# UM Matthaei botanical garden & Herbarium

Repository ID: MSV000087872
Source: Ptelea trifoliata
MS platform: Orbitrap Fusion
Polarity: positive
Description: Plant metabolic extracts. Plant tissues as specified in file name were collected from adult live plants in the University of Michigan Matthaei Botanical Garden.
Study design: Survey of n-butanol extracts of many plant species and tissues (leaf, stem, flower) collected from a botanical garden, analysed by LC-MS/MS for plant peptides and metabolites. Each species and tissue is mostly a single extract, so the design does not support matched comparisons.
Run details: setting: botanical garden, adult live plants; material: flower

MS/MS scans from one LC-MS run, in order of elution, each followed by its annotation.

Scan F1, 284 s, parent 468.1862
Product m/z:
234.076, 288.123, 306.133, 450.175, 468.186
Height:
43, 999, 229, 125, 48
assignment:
C12H12NO4+, C16H18NO4+, C16H20NO5+, C22H28NO9+ (loss of H2O), precursor
Composition C22H30NO10+; not identified further. Class: Quinolines and derivatives.

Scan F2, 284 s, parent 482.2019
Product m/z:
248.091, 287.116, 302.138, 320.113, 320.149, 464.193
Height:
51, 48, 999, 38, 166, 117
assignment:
C13H14NO4+, -, C17H20NO4+, -, C17H22NO5+, C23H30NO9+ (loss of H2O)
Composition C23H32NO10+; not identified further. Class: Quinolines and derivatives.

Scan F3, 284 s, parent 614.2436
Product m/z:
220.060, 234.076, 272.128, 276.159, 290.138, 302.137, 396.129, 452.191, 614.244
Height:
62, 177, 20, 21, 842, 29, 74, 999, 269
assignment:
C11H10NO4+, C12H12NO4+, -, -, C16H20NO4+, -, C18H22NO9+, C22H30NO9+, precursor
Likely formula C28H39NO14 ([M+H]+, ion C28H40NO14+). Class: Quinolines and derivatives.

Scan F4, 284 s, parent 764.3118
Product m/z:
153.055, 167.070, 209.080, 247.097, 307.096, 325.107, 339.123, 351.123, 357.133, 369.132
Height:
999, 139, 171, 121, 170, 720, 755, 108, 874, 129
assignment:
C8H9O3+, C9H11O3+, C11H13O4+, C14H15O4+, C19H15O4+, C19H17O5+, C20H19O5+, C21H19O5+, C20H21O6+, C21H21O6+
Likely formula C37H46O16 ([M+NH4]+, ion C37H50NO16+). Class: 2-arylbenzofuran flavonoids.
Candidates for C37H46O16 [M+NH4]+, with the chance of each: COc1cc(C(O)C(CO)Oc2c(OC)cc(C3Oc4c(OC)cc(C=CCO)cc4C3COC3OC(CO)C(O)C(O)C3O)cc2OC)ccc1O, p=12% | COc1cc(C(O)C(CO)Oc2c(OC)cc(C3Oc4c(OC)cc(C=CCO)cc4C3CO)cc2OC)ccc1OC1OC(CO)C(O)C(O)C1O (in silico), p=3% | not listed, p=85%

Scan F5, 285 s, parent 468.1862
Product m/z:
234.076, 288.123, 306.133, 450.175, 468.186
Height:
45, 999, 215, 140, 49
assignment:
C12H12NO4+, C16H18NO4+, C16H20NO5+, C22H28NO9+ (loss of H2O), precursor
Composition C22H30NO10+; not identified further. Class: Quinolines and derivatives.

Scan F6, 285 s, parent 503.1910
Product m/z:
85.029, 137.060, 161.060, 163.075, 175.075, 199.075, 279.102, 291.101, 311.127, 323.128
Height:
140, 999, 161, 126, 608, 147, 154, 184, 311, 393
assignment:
C4H5O2+, C8H9O2+, C10H9O2+, C10H11O2+, C11H11O2+, C13H11O2+, C18H15O3+, C19H15O3+, C19H19O4+, C20H19O4+
Composition C26H31O10+; not identified further.

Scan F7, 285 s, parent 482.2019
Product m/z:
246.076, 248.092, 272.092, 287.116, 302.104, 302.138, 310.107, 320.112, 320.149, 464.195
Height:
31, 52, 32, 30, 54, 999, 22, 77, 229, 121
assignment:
-, C13H14NO4+, -, -, C16H16NO5+, C17H20NO4+, -, C16H18NO6+, C17H22NO5+, -
Likely formula C23H31NO10 ([M+H]+, ion C23H32NO10+). Class: Quinolines and derivatives.

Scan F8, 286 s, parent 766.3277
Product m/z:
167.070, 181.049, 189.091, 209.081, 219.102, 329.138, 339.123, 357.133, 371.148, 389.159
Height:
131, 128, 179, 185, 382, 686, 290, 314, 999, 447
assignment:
C9H11O3+, C9H9O4+, C12H13O2+, C11H13O4+, C13H15O3+, C19H21O5+, C20H19O5+, C20H21O6+, C21H23O6+, C21H25O7+
Likely formula C37H48O16 ([M+NH4]+, ion C37H52NO16+).

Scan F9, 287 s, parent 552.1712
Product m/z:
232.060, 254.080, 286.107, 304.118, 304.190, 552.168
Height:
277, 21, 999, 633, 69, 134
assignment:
C12H10NO4+, -, C16H16NO4+, C16H18NO5+, C18H26NO3+, precursor
Best ion formula, uncertain: C25H30NO13+.

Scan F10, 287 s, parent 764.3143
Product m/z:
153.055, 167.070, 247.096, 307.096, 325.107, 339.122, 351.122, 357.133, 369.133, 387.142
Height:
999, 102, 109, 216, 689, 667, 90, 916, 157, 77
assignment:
C8H9O3+, C9H11O3+, C14H15O4+, C19H15O4+, C19H17O5+, C20H19O5+, C21H19O5+, C20H21O6+, C21H21O6+, C21H23O7+
Likely formula C37H46O16 ([M+NH4]+, ion C37H50NO16+). Class: 2-arylbenzofuran flavonoids.
Candidates for C37H46O16 [M+NH4]+, with the chance of each: COc1cc(C(O)C(CO)Oc2c(OC)cc(C3Oc4c(OC)cc(C=CCO)cc4C3COC3OC(CO)C(O)C(O)C3O)cc2OC)ccc1O, p=13% | COc1cc(C(O)C(CO)Oc2c(OC)cc(C3Oc4c(OC)cc(C=CCO)cc4C3CO)cc2OC)ccc1OC1OC(CO)C(O)C(O)C1O (in silico), p=3% | not listed, p=84%

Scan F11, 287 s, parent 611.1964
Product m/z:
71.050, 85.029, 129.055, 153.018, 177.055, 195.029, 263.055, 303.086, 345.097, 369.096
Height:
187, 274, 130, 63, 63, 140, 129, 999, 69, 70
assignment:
C4H7O+, C4H5O2+, C6H9O3+, C7H5O4+, C10H9O3+, C9H7O5+, C13H11O6+, C16H15O6+, C18H17O7+, C20H17O7+
Level 2: Hesperidin | C28H34O15 | [M+H]+ | COc1ccc(C2CC(=O)c3c(O)cc(OC4OC(COC5OC(C)C(O)C(O)C5O)C(O)C(O)C4O)cc3O2)cc1O The spectrum does not separate it from Neohesperidin (COc1ccc(C2CC(=O)c3c(O)cc(OC4OC(CO)C(O)C(O)C4OC4OC(C)C(O)C(O)C4O)cc3O2)cc1O). Class: Flavonoids.

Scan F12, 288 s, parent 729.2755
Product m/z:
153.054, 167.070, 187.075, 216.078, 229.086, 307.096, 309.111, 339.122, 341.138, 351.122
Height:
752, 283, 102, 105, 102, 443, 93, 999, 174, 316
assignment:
C8H9O3+, C9H11O3+, C12H11O2+, C13H12O3+•, C14H13O3+, C19H15O4+, C19H17O4+, C20H19O5+, C20H21O5+, C21H19O5+
Composition C37H45O15+; not identified further.

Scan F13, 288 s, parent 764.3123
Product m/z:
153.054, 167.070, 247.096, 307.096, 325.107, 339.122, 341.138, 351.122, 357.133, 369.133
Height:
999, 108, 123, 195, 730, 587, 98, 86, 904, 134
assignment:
C8H9O3+, C9H11O3+, C14H15O4+, C19H15O4+, C19H17O5+, C20H19O5+, C20H21O5+, C21H19O5+, C20H21O6+, C21H21O6+
Likely formula C37H46O16 ([M+NH4]+, ion C37H50NO16+). Class: 2-arylbenzofuran flavonoids.
Candidates for C37H46O16 [M+NH4]+, with the chance of each: COc1cc(C(O)C(CO)Oc2c(OC)cc(C3Oc4c(OC)cc(C=CCO)cc4C3COC3OC(CO)C(O)C(O)C3O)cc2OC)ccc1O, p=13% | COc1cc(C(O)C(CO)Oc2c(OC)cc(C3Oc4c(OC)cc(C=CCO)cc4C3CO)cc2OC)ccc1OC1OC(CO)C(O)C(O)C1O (in silico), p=3% | not listed, p=84%

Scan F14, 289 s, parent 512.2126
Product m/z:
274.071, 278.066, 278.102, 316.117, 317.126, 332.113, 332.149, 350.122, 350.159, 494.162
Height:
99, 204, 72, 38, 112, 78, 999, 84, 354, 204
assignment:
C14H12NO5+, C13H12NO6+, C14H16NO5+, -, C17H19NO5+•, C17H18NO6+, C18H22NO5+, C17H20NO7+, C18H24NO6+, -
Likely formula C24H33NO11 ([M+H]+, ion C24H34NO11+).

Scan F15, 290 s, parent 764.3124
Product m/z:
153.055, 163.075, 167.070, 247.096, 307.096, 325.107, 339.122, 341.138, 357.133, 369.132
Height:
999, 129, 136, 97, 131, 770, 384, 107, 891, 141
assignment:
C8H9O3+, C10H11O2+, C9H11O3+, C14H15O4+, C19H15O4+, C19H17O5+, C20H19O5+, C20H21O5+, C20H21O6+, C21H21O6+
Likely formula C37H46O16 ([M+NH4]+, ion C37H50NO16+). Class: 2-arylbenzofuran flavonoids.
Candidates for C37H46O16 [M+NH4]+, with the chance of each: COc1cc(C(O)C(CO)Oc2c(OC)cc(C3Oc4c(OC)cc(C=CCO)cc4C3COC3OC(CO)C(O)C(O)C3O)cc2OC)ccc1O, p=12% | COc1cc(C(O)C(CO)Oc2c(OC)cc(C3Oc4c(OC)cc(C=CCO)cc4C3CO)cc2OC)ccc1OC1OC(CO)C(O)C(O)C1O (in silico), p=3% | not listed, p=85%

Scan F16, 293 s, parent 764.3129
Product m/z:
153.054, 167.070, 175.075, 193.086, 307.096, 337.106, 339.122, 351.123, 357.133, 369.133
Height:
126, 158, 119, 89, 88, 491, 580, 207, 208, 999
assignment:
C8H9O3+, C9H11O3+, C11H11O2+, C11H13O3+, C19H15O4+, C20H17O5+, C20H19O5+, C21H19O5+, C20H21O6+, C21H21O6+
Likely formula C37H46O16 ([M+NH4]+, ion C37H50NO16+).

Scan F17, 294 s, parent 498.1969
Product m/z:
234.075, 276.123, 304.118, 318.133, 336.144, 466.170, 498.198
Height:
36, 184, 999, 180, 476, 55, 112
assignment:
-, C15H18NO4+, C16H18NO5+, C17H20NO5+, C17H22NO6+, C22H28NO10+ (loss of CH4O), precursor
Likely formula C23H31NO11 ([M+H]+, ion C23H32NO11+).

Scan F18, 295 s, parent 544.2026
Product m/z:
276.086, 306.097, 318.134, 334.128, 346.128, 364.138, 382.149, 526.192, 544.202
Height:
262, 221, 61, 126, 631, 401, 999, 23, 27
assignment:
C14H14NO5+, C15H16NO6+, C17H20NO5+, C17H20NO6+, C18H20NO6+, C18H22NO7+, C18H24NO8+, -, precursor
Composition C24H34NO13+; not identified further.

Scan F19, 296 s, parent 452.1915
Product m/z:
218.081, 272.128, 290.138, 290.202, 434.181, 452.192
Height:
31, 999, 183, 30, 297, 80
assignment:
-, C16H18NO3+, C16H20NO4+, -, C22H28NO8+ (loss of H2O), precursor
Composition C22H30NO9+; not identified further.

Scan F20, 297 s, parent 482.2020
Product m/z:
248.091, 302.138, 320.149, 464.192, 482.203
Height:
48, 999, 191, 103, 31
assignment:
C13H14NO4+, C17H20NO4+, C17H22NO5+, C23H30NO9+ (loss of H2O), precursor
Composition C23H32NO10+; not identified further. Class: Quinolines and derivatives.

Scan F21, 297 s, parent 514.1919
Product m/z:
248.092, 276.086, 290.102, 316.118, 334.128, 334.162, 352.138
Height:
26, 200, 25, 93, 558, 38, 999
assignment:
-, C14H14NO5+, -, C17H18NO5+, C17H20NO6+, -, C17H22NO7+
Composition C23H32NO12+; not identified further.

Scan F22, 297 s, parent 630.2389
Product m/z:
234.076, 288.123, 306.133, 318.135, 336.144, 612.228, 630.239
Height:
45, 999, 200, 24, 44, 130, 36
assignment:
C12H12NO4+, C16H18NO4+, C16H20NO5+, -, C17H22NO6+, C28H38NO14+ (loss of H2O), precursor
Composition C28H40NO15+; not identified further. Class: Quinolines and derivatives.

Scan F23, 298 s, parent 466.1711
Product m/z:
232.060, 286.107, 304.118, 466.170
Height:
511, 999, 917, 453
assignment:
C12H10NO4+, C16H16NO4+, C16H18NO5+, precursor
Composition C22H28NO10+; not identified further. Class: Quinolines and derivatives.

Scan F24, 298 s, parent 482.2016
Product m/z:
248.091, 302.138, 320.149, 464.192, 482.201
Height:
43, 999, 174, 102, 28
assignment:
C13H14NO4+, C17H20NO4+, C17H22NO5+, C23H30NO9+ (loss of H2O), precursor
Composition C23H32NO10+; not identified further. Class: Quinolines and derivatives.

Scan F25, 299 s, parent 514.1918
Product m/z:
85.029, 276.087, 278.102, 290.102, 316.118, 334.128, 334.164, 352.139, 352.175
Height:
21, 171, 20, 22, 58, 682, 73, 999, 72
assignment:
-, C14H14NO5+, -, -, C17H18NO5+, C17H20NO6+, C18H24NO5+, C17H22NO7+, C18H26NO6+
Composition C23H32NO12+; not identified further.

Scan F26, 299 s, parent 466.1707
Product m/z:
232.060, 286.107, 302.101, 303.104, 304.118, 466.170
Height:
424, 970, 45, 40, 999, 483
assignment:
C12H10NO4+, C16H16NO4+, C16H16NO5+, -, C16H18NO5+, precursor
Composition C22H28NO10+; not identified further. Class: Quinolines and derivatives.

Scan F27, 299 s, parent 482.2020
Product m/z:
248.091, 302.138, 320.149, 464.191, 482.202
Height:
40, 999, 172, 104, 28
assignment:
-, C17H20NO4+, C17H22NO5+, C23H30NO9+ (loss of H2O), precursor
Composition C23H32NO10+; not identified further. Class: Quinolines and derivatives.

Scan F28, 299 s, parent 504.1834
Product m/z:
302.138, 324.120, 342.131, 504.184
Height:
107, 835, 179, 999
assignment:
C17H20NO4+, C17H19NNaO4+, C17H21NNaO5+, precursor
Likely formula C23H31NO10 ([M+Na]+, ion C23H31NNaO10+).

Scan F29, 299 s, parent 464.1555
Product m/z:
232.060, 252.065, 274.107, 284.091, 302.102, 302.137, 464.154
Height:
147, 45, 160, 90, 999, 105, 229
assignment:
C12H10NO4+, C15H10NO3+, C15H16NO4+, C16H14NO4+, C16H16NO5+, C17H20NO4+, precursor
Best ion formula, uncertain: C22H26NO10+.

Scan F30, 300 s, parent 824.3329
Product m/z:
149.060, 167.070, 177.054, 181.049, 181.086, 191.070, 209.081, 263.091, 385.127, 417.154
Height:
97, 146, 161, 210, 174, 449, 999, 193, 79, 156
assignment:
C9H9O2+, C9H11O3+, C10H9O3+, C9H9O4+, C10H13O3+, C11H11O3+, C11H13O4+, C14H15O5+, C21H21O7+, C22H25O8+
Likely formula C39H50O18 ([M+NH4]+, ion C39H54NO18+). Class: Lignan glycosides.
Candidates for C39H50O18 [M+NH4]+, with the chance of each: COc1cc(C2OCC3C(c4cc(OC)c(OC(CO)C(O)c5cc(OC)c(OC6OC(CO)C(O)C(O)C6O)c(OC)c5)c(OC)c4)OCC23)cc(OC)c1O, p=9% | COc1cc(C(O)C(CO)Oc2c(OC)cc(C3OCC4C(c5cc(OC)c(OC6OC(CO)C(O)C(O)C6O)c(OC)c5)OCC34)cc2OC)cc(OC)c1O, p=7% | not listed, p=84%

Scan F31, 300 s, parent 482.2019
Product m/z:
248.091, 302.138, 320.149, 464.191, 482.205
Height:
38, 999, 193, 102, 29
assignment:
-, C17H20NO4+, C17H22NO5+, C23H30NO9+ (loss of H2O), precursor
Composition C23H32NO10+; not identified further. Class: Quinolines and derivatives.

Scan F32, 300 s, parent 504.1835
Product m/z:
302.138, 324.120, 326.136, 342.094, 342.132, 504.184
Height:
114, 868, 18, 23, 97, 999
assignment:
C17H20NO4+, C17H19NNaO4+, -, -, C17H21NNaO5+, precursor
Likely formula C23H31NO10 ([M+Na]+, ion C23H31NNaO10+).

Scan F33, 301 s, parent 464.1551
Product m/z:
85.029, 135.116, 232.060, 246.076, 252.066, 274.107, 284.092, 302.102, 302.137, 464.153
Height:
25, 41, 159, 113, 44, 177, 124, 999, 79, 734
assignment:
C4H5O2+, -, C12H10NO4+, -, -, C15H16NO4+, C16H14NO4+, C16H16NO5+, -, precursor
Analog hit: Praeroside II | CC1(C)Oc2ccc3ccc(=O)oc3c2C(O)C1OC1OC(CO)C(O)C(O)C1O | [M+H-H2O]+ | delta +57.0215 | +C2H3NO. Ion formula C22H26NO10+. The formula is firmer than the structure.

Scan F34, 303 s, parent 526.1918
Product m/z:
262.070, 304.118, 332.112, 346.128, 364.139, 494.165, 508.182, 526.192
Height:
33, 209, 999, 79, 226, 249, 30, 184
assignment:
-, C16H18NO5+, C17H18NO6+, C18H20NO6+, C18H22NO7+, C23H28NO11+ (loss of CH4O), -, precursor
Best ion formula, uncertain: C24H32NO12+.

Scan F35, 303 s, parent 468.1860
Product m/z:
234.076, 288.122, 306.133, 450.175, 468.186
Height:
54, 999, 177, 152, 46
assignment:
C12H12NO4+, C16H18NO4+, C16H20NO5+, C22H28NO9+ (loss of H2O), precursor
Composition C22H30NO10+; not identified further. Class: Quinolines and derivatives.

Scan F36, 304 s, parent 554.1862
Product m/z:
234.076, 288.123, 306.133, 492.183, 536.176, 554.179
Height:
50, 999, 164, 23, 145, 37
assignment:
C12H12NO4+, C16H18NO4+, C16H20NO5+, -, C25H30NO12+ (loss of H2O), -
Composition C25H32NO13+; not identified further.

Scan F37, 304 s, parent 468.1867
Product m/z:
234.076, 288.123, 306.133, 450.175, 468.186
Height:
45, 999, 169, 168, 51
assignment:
C12H12NO4+, C16H18NO4+, C16H20NO5+, C22H28NO9+ (loss of H2O), precursor
Likely formula C22H29NO10 ([M+H]+, ion C22H30NO10+). Class: Quinolines and derivatives.

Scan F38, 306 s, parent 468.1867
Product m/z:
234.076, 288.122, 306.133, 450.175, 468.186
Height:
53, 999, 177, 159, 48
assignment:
C12H12NO4+, C16H18NO4+, C16H20NO5+, C22H28NO9+ (loss of H2O), precursor
Composition C22H30NO10+; not identified further. Class: Quinolines and derivatives.
